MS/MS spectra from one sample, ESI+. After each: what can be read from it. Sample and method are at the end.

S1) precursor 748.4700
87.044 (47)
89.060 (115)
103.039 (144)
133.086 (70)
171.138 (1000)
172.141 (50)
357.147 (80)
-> Likely formula C34H66O16 ([M+NH4]+, ion C34H70NO16+). Estimated probability 0.99. RT = 5.3 min.
Fragment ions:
  87.044 C4H7O2+
  89.060 C4H9O2+
  103.039 C4H7O3+
  171.138 C10H19O2+
  357.147 C24H21O3+
Candidates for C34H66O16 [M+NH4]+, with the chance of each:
  0.46 CCCCCCCC(=O)OCCOCCOCCOCCOCCOCCOCCOCCOCCOCCOCCOCCOCC(=O)O
  0.54 other

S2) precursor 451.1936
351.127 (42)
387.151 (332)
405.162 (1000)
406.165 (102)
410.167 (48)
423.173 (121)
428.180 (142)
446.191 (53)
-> No confident match or formula. RT = 5.2 min

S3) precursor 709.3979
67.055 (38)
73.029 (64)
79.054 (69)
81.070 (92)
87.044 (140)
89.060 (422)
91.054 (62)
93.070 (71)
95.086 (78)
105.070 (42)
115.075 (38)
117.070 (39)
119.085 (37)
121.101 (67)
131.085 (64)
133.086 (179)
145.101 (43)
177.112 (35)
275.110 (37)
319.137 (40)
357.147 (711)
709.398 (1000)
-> Likely formula C32H62O15 ([M+Na]+, ion C32H62NaO15+). Another ion of the same compound would help confirm this. Estimated probability 0.92. RT = 5.3 min.
Fragment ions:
  67.055 C5H7+
  73.029 C3H5O2+
  79.054 C6H7+
  81.070 C6H9+
  87.044 C4H7O2+
  89.060 C4H9O2+
  91.054 C7H7+
  93.070 C7H9+
  95.086 C7H11+
  105.070 C8H9+
  115.075 C6H11O2+
  117.070 C9H9+
  119.085 C9H11+
  121.101 C9H13+
  131.085 C10H11+
  145.101 C11H13+
  177.112 C8H17O4+
  275.110 C10H20NaO7+
  709.398 precursor

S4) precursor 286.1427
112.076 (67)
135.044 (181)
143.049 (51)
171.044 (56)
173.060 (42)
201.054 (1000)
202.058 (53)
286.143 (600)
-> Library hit: Piperine; C17H19NO3; [M+H]+; O=C(C=CC=Cc1ccc2c(c1)OCO2)N1CCCCC1. RT = 5.3 min.
Fragment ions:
  112.076 C6H10NO+
  135.044 C8H7O2+
  143.049 C10H7O+
  171.044 C11H7O2+
  173.060 C11H9O2+
  201.054 C12H9O3+ (loss of C5H11N)
  286.143 precursor

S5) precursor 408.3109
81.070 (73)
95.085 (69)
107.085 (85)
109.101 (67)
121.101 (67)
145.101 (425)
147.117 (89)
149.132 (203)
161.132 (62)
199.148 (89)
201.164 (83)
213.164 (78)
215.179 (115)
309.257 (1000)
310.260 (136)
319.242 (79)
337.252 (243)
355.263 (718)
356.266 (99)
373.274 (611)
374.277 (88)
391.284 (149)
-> C24H38O4, [M+NH4]+: 12-Ketolithocholic acid or an isomer (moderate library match). CC(CCC(=O)O)C1CCC2C3CCC4CC(O)CCC4(C)C3CC(=O)C12C. RT = 5.3 min.
Fragment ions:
  81.070 C6H9+
  95.085 C7H11+
  107.085 C8H11+
  109.101 C8H13+
  121.101 C9H13+
  145.101 C11H13+
  147.117 C11H15+
  149.132 C11H17+
  161.132 C12H17+
  199.148 C15H19+
  201.164 C15H21+
  213.164 C16H21+
  215.179 C16H23+
  309.257 C23H33+ (loss of CH9NO4)
  337.252 C24H33O+ (loss of H9NO3)
  355.263 C24H35O2+ (loss of 2 H2O + NH3)
  373.274 C24H37O3+ (loss of H2O + NH3)
  391.284 C24H39O4+ (loss of NH3)

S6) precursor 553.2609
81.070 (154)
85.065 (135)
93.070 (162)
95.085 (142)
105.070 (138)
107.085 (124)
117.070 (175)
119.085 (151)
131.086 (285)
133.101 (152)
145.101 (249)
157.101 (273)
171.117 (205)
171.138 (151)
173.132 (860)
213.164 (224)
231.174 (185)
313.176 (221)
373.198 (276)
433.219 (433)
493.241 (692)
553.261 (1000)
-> Likely formula C26H42O11 ([M+Na]+, ion C26H42NaO11+). Estimated probability 0.93. RT = 5.4 min.
Fragment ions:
  81.070 C6H9+
  85.065 C5H9O+
  93.070 C7H9+
  95.085 C7H11+
  105.070 C8H9+
  107.085 C8H11+
  117.070 C9H9+
  119.085 C9H11+
  131.086 C10H11+
  145.101 C11H13+
  157.101 C12H13+
  171.117 C13H15+
  171.138 C10H19O2+
  173.132 C13H17+
  213.164 C16H21+
  231.174 C16H23O+
  313.176 C18H26NaO3+
  373.198 C20H30NaO5+
  433.219 C22H34NaO7+
  493.241 C24H38NaO9+ (loss of C2H4O2)
  553.261 precursor

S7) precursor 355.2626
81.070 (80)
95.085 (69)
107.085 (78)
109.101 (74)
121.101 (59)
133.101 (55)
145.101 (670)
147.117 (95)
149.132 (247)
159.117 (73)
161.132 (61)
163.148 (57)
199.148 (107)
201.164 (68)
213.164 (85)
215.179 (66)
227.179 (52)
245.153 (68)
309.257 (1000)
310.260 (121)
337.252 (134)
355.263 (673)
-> The ion is C24H35O2+. Estimated probability 1.00. Co-elutes with S5, which gives this ion as a fragment: possibly formed in the source. RT = 5.4 min.
Fragment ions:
  81.070 C6H9+
  95.085 C7H11+
  107.085 C8H11+
  109.101 C8H13+
  121.101 C9H13+
  145.101 C11H13+
  147.117 C11H15+
  149.132 C11H17+
  159.117 C12H15+
  161.132 C12H17+
  163.148 C12H19+
  199.148 C15H19+
  201.164 C15H21+
  213.164 C16H21+
  215.179 C16H23+
  227.179 C17H23+
  245.153 C16H21O2+
  309.257 C23H33+ (loss of CH2O2)
  337.252 C24H33O+ (loss of H2O)
  355.263 precursor

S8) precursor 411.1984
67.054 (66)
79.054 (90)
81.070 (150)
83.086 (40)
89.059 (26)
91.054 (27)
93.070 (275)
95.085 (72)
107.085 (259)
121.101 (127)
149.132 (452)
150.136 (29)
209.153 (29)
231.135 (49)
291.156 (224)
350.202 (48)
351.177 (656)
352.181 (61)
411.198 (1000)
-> Likely formula C19H32O8 ([M+Na]+, ion C19H32NaO8+). Estimated probability 0.99. RT = 5.4 min.
Fragment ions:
  67.054 C5H7+
  79.054 C6H7+
  81.070 C6H9+
  83.086 C6H11+
  89.059 C4H9O2+
  91.054 C7H7+
  93.070 C7H9+
  95.085 C7H11+
  107.085 C8H11+
  121.101 C9H13+
  149.132 C11H17+
  209.153 C13H21O2+
  231.135 C13H20NaO2+
  291.156 C15H24NaO4+
  351.177 C17H28NaO6+ (loss of C2H4O2)
  411.198 precursor

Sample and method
Source: Homo sapiens
Mass spectrometer: Q Exactive
Study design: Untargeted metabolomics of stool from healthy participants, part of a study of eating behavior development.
Extract: ethanol-water (9:1)
Method: C18 RP-UHPLC, Q Exactive, positive mode
Clinical group: healthy
Material: stool
Data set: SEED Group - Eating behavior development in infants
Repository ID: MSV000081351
